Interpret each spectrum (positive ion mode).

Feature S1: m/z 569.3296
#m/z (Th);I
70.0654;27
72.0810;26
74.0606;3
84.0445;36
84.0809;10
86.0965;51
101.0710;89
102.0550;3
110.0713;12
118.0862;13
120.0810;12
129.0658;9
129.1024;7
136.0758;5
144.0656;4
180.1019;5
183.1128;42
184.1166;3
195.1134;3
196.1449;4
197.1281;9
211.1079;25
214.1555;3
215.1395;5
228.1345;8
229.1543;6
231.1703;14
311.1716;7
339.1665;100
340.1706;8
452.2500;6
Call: Peaks explained: 339.1665 C15H23N4O5+, 183.1128 C9H15N2O2+, 101.0710 C4H9N2O+, 86.0965 C5H12N+, 84.0445 C4H6NO+, 70.0654 C4H8N+. Ion C26H45N6O8+, likely [M+H]+ of C26H44N6O8; structure open. Likely class: Polypeptides. tR 196 s.
Chance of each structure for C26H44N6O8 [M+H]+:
  CCC(C)C(NC(=O)C(CCC(N)=O)NC(=O)C(NC(=O)C1CCC(=O)N1)C(C)C)C(=O)NC(C(=O)O)C(C)C (in silico): 6%
  CC(C)CC(NC(=O)C(CCC(N)=O)NC(=O)C(NC(=O)C1CCC(=O)N1)C(C)C)C(=O)NC(C(=O)O)C(C)C (in silico): 5%
  something else: 89%

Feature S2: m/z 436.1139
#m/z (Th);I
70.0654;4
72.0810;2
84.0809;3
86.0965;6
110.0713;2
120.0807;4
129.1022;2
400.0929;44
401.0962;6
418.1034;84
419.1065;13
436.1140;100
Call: Main product ions: 418.1034 C22H16N3O6+, 400.0929 C22H14N3O5+, 120.0807 C8H10N+, 70.0654 C4H8N+. Level 4: C22H17N3O7 | [M+H]+. tR 199 s.

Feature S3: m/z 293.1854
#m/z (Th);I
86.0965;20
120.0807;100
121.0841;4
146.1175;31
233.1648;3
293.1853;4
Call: Assigned ions: 146.1175 C7H16NO2+, 120.0807 C8H10N+, 86.0965 C5H12N+. Ion C16H25N2O3+, likely [M+H]+ of C16H24N2O3; structure open. Likely class: Carboxylic acids and derivatives. tR 200 s.
Chance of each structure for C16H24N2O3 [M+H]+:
  COC(=O)C(CC(C)C)NC(=O)C(N)Cc1ccccc1: 46%
  COC(=O)C(Cc1ccccc1)NC(=O)C(N)CC(C)C: 7%
  CCC(C)C(NC(=O)C(N)Cc1ccccc1)C(=O)OC (in silico): 3%
  something else: 44%

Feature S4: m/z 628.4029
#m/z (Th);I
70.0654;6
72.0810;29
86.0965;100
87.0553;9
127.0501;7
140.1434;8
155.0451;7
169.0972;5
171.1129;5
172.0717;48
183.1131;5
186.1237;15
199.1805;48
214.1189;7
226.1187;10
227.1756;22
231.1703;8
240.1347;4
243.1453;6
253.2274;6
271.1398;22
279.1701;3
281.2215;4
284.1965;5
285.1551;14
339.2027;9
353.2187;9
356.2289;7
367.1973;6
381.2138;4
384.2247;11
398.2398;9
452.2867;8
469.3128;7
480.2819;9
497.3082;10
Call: Assigned ions: 199.1805 C11H23N2O+, 172.0717 C6H10N3O3+, 86.0965 C5H12N+, 72.0810 C4H10N+. Ion C29H54N7O8+, likely [M+H]+ of C29H53N7O8; structure open. tR 203 s.

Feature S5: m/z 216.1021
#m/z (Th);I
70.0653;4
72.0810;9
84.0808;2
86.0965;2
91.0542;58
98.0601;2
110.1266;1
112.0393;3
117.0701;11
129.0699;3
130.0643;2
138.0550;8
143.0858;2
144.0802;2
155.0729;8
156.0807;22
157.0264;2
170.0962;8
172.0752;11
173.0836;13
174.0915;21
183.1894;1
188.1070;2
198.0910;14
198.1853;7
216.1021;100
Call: Assigned ions: 174.0915 C11H12NO+, 156.0807 C11H10N+, 91.0542 C7H7+. Composition C13H14NO2+; not identified further. tR 205 s.

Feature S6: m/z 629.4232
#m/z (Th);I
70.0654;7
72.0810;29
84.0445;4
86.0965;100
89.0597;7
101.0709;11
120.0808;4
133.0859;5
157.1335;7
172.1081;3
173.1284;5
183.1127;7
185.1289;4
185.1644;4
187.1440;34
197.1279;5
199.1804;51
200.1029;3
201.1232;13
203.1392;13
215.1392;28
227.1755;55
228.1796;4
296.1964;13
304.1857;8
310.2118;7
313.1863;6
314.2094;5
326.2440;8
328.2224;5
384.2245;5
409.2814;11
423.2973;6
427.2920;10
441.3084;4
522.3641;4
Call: Ion C30H57N6O8+, likely [M+H]+ of C30H56N6O8; structure open. Likely class: Carboxylic acids and derivatives. tR 206 s.

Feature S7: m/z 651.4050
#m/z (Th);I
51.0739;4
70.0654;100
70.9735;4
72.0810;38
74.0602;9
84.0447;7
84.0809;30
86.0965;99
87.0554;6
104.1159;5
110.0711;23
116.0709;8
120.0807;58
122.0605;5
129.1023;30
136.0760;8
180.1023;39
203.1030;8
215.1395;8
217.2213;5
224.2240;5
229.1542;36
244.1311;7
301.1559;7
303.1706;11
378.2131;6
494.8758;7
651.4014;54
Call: Ion C30H56N6NaO8+, likely [M+Na]+ of C30H56N6O8; structure open. This ion alone may not settle the call. tR 207 s.

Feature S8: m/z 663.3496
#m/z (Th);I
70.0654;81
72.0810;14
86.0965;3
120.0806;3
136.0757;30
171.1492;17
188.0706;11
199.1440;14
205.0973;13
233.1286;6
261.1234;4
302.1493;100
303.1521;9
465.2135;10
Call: Assigned ions: 302.1493 C16H20N3O3+, 136.0757 C8H10NO+, 70.0654 C4H8N+. Ion C35H47N6O7+, likely [M+H]+ of C35H46N6O7; structure open. Likely class: Polypeptides. tR 207 s.
Chance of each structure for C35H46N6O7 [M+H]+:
  Tynorphin, CC(C)C(N)C(=O)NC(C(=O)NC(Cc1ccc(O)cc1)C(=O)N1CCCC1C(=O)NC(Cc1c[nH]c2ccccc12)C(=O)O)C(C)C: 48%
  something else: 52%

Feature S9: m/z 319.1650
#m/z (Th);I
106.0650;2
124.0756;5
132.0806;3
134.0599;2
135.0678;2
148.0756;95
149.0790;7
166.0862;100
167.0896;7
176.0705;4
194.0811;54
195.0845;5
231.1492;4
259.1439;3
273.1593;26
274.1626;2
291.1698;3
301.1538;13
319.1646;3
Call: Assigned ions: 166.0862 C9H12NO2+, 148.0756 C9H10NO+. Ion C17H23N2O4+, likely [M+H]+ of C17H22N2O4; structure open. tR 209 s.

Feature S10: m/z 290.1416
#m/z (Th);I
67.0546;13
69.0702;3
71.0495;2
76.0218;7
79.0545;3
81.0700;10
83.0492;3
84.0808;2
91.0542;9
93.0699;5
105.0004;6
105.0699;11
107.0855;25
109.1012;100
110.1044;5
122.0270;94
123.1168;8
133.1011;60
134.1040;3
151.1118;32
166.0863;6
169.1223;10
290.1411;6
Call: Main product ions: 151.1118 C10H15O+, 133.1011 C10H13+, 122.0270 C3H8NO2S+, 109.1012 C8H13+. Ion C13H24NO4S+, likely [M+H]+ of C13H23NO4S; structure open. Likely class: Carboxylic acids and derivatives. tR 210 s.

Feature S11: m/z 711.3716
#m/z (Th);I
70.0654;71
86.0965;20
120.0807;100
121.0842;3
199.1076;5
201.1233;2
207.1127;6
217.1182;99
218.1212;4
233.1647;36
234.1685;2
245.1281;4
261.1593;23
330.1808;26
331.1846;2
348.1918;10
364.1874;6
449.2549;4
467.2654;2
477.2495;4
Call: Assigned ions: 233.1647 C14H21N2O+, 217.1182 C9H17N2O4+, 120.0807 C8H10N+, 70.0654 C4H8N+. Ion C36H51N6O9+, likely [M+H]+ of C36H50N6O9; structure open. Likely class: Polypeptides. tR 211 s.

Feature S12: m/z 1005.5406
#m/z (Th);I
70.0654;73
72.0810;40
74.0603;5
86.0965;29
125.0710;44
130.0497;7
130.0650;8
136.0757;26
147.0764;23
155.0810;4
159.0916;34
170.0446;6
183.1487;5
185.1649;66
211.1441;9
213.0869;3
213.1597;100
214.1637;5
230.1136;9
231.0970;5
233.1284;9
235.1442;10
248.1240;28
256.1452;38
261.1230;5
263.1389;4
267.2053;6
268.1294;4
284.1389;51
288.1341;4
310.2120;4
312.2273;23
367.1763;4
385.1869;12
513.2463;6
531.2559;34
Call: Fragments: 284.1389 C16H18N3O2+, 213.1597 C11H21N2O2+, 185.1649 C10H21N2O+, 125.0710 C6H9N2O+, 72.0810 C4H10N+, 70.0654 C4H8N+. Ion C50H73N10O12+, likely [M+H]+ of C50H72N10O12; structure open. Likely class: Polypeptides. tR 212 s.
Chance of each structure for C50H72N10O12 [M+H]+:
  CC(C)CC(N)C(=O)NC(C(=O)NC(C(=O)NC(Cc1ccc(O)cc1)C(=O)N1CCCC1C(=O)NC(Cc1c[nH]c2ccccc12)C(=O)NC(C(=O)NC(CCC(N)=O)C(=O)O)C(C)O)C(C)C)C(C)C (in silico): 13%
  something else: 87%

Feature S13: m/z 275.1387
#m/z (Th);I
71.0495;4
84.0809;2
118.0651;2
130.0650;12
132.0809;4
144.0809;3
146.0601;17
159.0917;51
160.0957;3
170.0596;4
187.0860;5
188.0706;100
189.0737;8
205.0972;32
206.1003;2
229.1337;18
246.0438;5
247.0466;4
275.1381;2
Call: Peaks explained: 229.1337 C14H17N2O+, 205.0972 C11H13N2O2+, 188.0706 C11H10NO2+, 159.0917 C10H11N2+, 146.0601 C9H8NO+, 130.0650 C9H8N+. Ion C15H19N2O3+, likely [M+H]+ of C15H18N2O3; structure open. Likely class: Carboxylic acids and derivatives. tR 218 s.
Chance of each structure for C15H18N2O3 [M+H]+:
  3-(1H-indol-3-yl)-2-(2-methylpropanamido)propanoic acid, CC(C)C(=O)NC(Cc1c[nH]c2ccccc12)C(=O)O: 7%
  C4:0 N-Acyl Tryptophan, CCCC(=O)NC(Cc1c[nH]c2ccccc12)C(=O)O (in silico): 5%
  something else: 88%

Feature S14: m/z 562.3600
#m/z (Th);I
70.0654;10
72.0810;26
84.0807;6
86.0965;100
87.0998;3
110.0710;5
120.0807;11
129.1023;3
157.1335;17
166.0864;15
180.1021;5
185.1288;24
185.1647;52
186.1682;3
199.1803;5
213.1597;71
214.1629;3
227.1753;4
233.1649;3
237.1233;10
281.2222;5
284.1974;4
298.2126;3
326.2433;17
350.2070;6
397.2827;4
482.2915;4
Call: Main product ions: 213.1597 C11H21N2O2+, 185.1647 C10H21N2O+, 86.0965 C5H12N+. Ion C29H48N5O6+, likely [M+H]+ of C29H47N5O6; structure open. Likely class: Polypeptides. tR 221 s.

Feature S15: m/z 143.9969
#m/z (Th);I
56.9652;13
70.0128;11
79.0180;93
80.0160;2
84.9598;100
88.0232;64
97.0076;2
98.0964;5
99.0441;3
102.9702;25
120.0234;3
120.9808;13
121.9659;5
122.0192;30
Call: Not annotated. tR 223 s.

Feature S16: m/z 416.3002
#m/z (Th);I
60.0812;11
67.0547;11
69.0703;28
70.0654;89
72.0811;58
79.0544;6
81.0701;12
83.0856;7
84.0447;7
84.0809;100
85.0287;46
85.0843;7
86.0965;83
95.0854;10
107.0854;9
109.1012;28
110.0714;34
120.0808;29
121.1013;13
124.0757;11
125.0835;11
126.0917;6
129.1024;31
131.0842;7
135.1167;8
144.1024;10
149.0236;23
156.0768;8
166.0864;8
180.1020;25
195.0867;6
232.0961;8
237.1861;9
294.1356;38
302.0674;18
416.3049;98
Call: Fragment formulas: 84.0809 C5H10N+, 70.0654 C4H8N+. [M+H]+ of CAR 15:1;O2, C22H41NO6 (rule-based lipid annotation). tR 223 s.

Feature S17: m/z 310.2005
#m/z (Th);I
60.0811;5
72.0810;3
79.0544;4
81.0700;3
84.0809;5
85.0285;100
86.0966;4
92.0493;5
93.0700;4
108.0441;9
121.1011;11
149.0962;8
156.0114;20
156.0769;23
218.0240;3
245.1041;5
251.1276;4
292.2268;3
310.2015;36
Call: Peaks explained: 121.1011 C9H13+, 108.0441 C6H6NO+, 85.0285 C4H5O2+. CAR 10:3, C17H27NO4, [M+H]+; acylcarnitine by its class-specific fragments. The chain is known only by its carbons and double bonds. tR 224 s.

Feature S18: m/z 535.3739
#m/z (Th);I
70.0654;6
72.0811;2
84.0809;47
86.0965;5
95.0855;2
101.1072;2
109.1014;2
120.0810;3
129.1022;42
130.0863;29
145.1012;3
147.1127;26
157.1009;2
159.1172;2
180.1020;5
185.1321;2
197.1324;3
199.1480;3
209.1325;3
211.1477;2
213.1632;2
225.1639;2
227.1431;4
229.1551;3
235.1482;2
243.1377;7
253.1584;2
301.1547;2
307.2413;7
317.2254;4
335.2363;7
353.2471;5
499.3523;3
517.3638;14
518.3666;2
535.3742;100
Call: Fragment formulas: 517.3638 C30H49N2O5+, 227.1431 C16H19O+, 147.1127 C6H15N2O2+, 130.0863 C6H12NO2+, 129.1022 C6H13N2O+, 84.0809 C5H10N+. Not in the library, but it fragments like Lys-bMCA (CC(CCC(=O)NC(CCCCN)C(=O)O)C1CCC2C3C(O)C(O)C4CC(O)CCC4(C)C3CCC12C) offset by -2.0157 = -H2. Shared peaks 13, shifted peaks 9. Formula C30H50N2O6, [M+H]+. Likely change: two fewer hydrogens (one more ring or double bond). The scaffold is a hypothesis. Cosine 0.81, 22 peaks. tR 224 s.

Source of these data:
Source: Homo sapiens
Instrument: Q Exactive
Preparation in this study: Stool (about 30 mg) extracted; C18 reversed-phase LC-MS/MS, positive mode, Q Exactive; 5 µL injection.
Sample metadata: clinical group: inflammatory bowel disease; material: feces; method: C18 reversed-phase, positive mode, Q Exactive
Project: SEED - Hyperbaric
Tags: stool
